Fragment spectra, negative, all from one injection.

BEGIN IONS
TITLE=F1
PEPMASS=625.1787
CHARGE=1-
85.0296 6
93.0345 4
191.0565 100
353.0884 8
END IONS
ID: C28H33O16-; most likely C28H34O16 as [M-H]-. No structure assigned. Confidence 0.95. Energy setting: 27.5.
Fragment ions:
85.0296 C4H5O2-
93.0345 C6H5O-
191.0565 C7H11O6-
353.0884 C16H17O9-

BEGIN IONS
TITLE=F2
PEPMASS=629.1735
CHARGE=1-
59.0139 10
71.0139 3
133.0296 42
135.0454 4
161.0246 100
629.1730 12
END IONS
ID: C27H33O17-; most likely C27H34O17 as [M-H]-. No structure assigned. Confidence 0.99. Energy setting: 27.5.
Fragment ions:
59.0139 C2H3O2-
133.0296 C8H5O2-
135.0454 C8H7O2-
161.0246 C9H5O3-
629.1730 C27H33O17- precursor

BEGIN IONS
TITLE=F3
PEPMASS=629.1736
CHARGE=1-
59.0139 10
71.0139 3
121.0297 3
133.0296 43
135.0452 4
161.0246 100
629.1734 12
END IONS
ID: C27H33O17-; most likely C27H34O17 as [M-H]-. No structure assigned. Likely class: Carboxylic acids and derivatives. Confidence 0.99. Energy setting: 27.5.
Fragment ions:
59.0139 C2H3O2-
133.0296 C8H5O2-
161.0246 C9H5O3-
629.1734 C27H33O17- precursor

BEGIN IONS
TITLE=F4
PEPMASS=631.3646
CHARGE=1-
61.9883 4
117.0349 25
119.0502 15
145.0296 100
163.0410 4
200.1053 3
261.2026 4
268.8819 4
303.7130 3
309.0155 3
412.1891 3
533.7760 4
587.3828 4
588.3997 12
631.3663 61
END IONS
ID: C39H51O7-; most likely C39H52O7 as [M-H]-. No structure assigned. Confidence 0.97. Energy setting: 27.5.
Chance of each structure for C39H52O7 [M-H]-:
C=C1C(C)CCC2(C(=O)O)CCC3(C)C(=CCC4C5(C)CC(O)C(O)C(C)(COC(=O)C=Cc6ccc(O)cc6)C5CCC43C)C12 8%
3-O-trans-p-coumaroyl actinidic acid, C=C1CCC2(C(=O)O)CCC3(C)C(=CCC4C5(C)CC(O)C(OC(=O)C=Cc6ccc(O)cc6)C(C)(CO)C5CCC43C)C2C1C 4%
something else 88%
Fragment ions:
117.0349 C8H5O-
119.0502 C8H7O-
145.0296 C9H5O2-
163.0410 C9H7O3-
631.3663 C39H51O7- precursor

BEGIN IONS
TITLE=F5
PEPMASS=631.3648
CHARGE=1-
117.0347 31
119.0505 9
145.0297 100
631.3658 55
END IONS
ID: C39H51O7-; most likely C39H52O7 as [M-H]-. No structure assigned. Confidence 0.99. Energy setting: 27.5.
Chance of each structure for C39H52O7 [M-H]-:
C=C1C(C)CCC2(C(=O)O)CCC3(C)C(=CCC4C5(C)CC(O)C(O)C(C)(COC(=O)C=Cc6ccc(O)cc6)C5CCC43C)C12 8%
3-O-trans-p-coumaroyl actinidic acid, C=C1CCC2(C(=O)O)CCC3(C)C(=CCC4C5(C)CC(O)C(OC(=O)C=Cc6ccc(O)cc6)C(C)(CO)C5CCC43C)C2C1C 4%
something else 88%
Fragment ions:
117.0347 C8H5O-
119.0505 C8H7O-
145.0297 C9H5O2-
631.3658 C39H51O7- precursor

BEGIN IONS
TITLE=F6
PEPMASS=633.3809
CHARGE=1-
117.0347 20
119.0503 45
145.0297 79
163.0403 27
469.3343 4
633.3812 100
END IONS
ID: C39H53O7-; most likely C39H54O7 as [M-H]-. No structure assigned. Confidence 0.97. Energy setting: 27.5.
Chance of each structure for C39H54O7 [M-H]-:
3-O-trans-p-coumaroyltormentic acid, CC1CCC2(C(=O)O)CCC3(C)C(=CCC4C5(C)CC(O)C(OC(=O)C=Cc6ccc(O)cc6)C(C)(C)C5CCC43C)C2C1(C)O 18%
3-O-Coumaroylarjunolic acid, CC1(C)CCC2(C(=O)O)CCC3(C)C(=CCC4C5(C)CC(O)C(OC(=O)C=Cc6ccc(O)cc6)C(C)(CO)C5CCC43C)C2C1 4%
CC12C=C3CC(=O)C4C(C)(COC(=O)C=Cc5ccc(O)cc5)C(O)CCC4(C)C3CCC1C1(C)CCC(O)C(C)(CO)C1CC2 3%
something else 75%
Fragment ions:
117.0347 C8H5O-
119.0503 C8H7O-
145.0297 C9H5O2-
163.0403 C9H7O3-
469.3343 C30H45O4-
633.3812 C39H53O7- precursor

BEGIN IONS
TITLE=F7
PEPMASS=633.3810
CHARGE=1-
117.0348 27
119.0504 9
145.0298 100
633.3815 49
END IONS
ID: C39H53O7-; most likely C39H54O7 as [M-H]-. No structure assigned. Confidence 0.99. Energy setting: 27.5.
Chance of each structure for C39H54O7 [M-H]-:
3-O-trans-p-coumaroyltormentic acid, CC1CCC2(C(=O)O)CCC3(C)C(=CCC4C5(C)CC(O)C(OC(=O)C=Cc6ccc(O)cc6)C(C)(C)C5CCC43C)C2C1(C)O 18%
3-O-Coumaroylarjunolic acid, CC1(C)CCC2(C(=O)O)CCC3(C)C(=CCC4C5(C)CC(O)C(OC(=O)C=Cc6ccc(O)cc6)C(C)(CO)C5CCC43C)C2C1 4%
CC12C=C3CC(=O)C4C(C)(COC(=O)C=Cc5ccc(O)cc5)C(O)CCC4(C)C3CCC1C1(C)CCC(O)C(C)(CO)C1CC2 3%
something else 75%
Fragment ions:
117.0348 C8H5O-
119.0504 C8H7O-
145.0298 C9H5O2-
633.3815 C39H53O7- precursor

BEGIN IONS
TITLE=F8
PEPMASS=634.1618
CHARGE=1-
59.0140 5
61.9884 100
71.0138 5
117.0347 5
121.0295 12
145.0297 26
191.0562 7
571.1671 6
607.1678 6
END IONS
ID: Formula only (level 4): ion C25H32NO18-; adduct uncertain. Energy setting: 27.5.
Fragment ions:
59.0140 C2H3O2-
71.0138 C3H3O2-
117.0347 C8H5O-
121.0295 C7H5O2-
145.0297 C9H5O2-
191.0562 C7H11O6-

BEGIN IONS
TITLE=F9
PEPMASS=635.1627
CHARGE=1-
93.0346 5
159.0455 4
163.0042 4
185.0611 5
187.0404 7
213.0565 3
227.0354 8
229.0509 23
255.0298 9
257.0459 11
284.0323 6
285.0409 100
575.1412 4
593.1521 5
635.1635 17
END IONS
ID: C29H31O16-; most likely C29H32O16 as [M-H]-. No structure assigned. Confidence 0.99. Energy setting: 27.5.
Fragment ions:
93.0346 C6H5O-
185.0611 C12H9O2-
187.0404 C11H7O3-
227.0354 C13H7O4-
229.0509 C13H9O4-
257.0459 C14H9O5-
285.0409 C15H9O6-
593.1521 C27H29O15- (C2H2O lost)
635.1635 C29H31O16- precursor

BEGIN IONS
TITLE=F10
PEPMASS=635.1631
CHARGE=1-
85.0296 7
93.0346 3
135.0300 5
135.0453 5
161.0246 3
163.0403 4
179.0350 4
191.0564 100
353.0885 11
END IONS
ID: C29H31O16-; most likely C29H32O16 as [M-H]-. No structure assigned. Confidence 0.98. Energy setting: 27.5.
Fragment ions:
85.0296 C4H5O2-
135.0300 C4H7O5-
135.0453 C8H7O2-
179.0350 C9H7O4-
191.0564 C7H11O6-
353.0885 C16H17O9-

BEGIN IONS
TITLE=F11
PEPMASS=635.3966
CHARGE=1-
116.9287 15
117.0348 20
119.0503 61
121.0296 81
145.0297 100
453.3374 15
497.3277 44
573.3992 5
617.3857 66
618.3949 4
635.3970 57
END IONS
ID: C39H55O7-; most likely C39H56O7 as [M-H]-. No structure assigned. Confidence 0.98. Energy setting: 27.5.
Fragment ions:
117.0348 C8H5O-
119.0503 C8H7O-
121.0296 C7H5O2-
145.0297 C9H5O2-
453.3374 C30H45O3-
497.3277 C31H45O5-
617.3857 C39H53O6- (H2O lost)
635.3970 C39H55O7- precursor

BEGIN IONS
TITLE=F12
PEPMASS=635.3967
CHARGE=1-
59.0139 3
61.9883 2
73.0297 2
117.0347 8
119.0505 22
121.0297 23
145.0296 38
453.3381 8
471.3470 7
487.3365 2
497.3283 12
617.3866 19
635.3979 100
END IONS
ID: C39H55O7-; most likely C39H56O7 as [M-H]-. No structure assigned. Confidence 0.97. Energy setting: 27.5.
Fragment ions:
59.0139 C2H3O2-
73.0297 C3H5O2-
117.0347 C8H5O-
119.0505 C8H7O-
121.0297 C7H5O2-
145.0296 C9H5O2-
453.3381 C30H45O3-
471.3470 C30H47O4-
487.3365 C37H43-
497.3283 C31H45O5-
617.3866 C39H53O6- (H2O lost)
635.3979 C39H55O7- precursor

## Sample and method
Species named by the depositors: Prunus persica
MS platform: Q Exactive
Dataset: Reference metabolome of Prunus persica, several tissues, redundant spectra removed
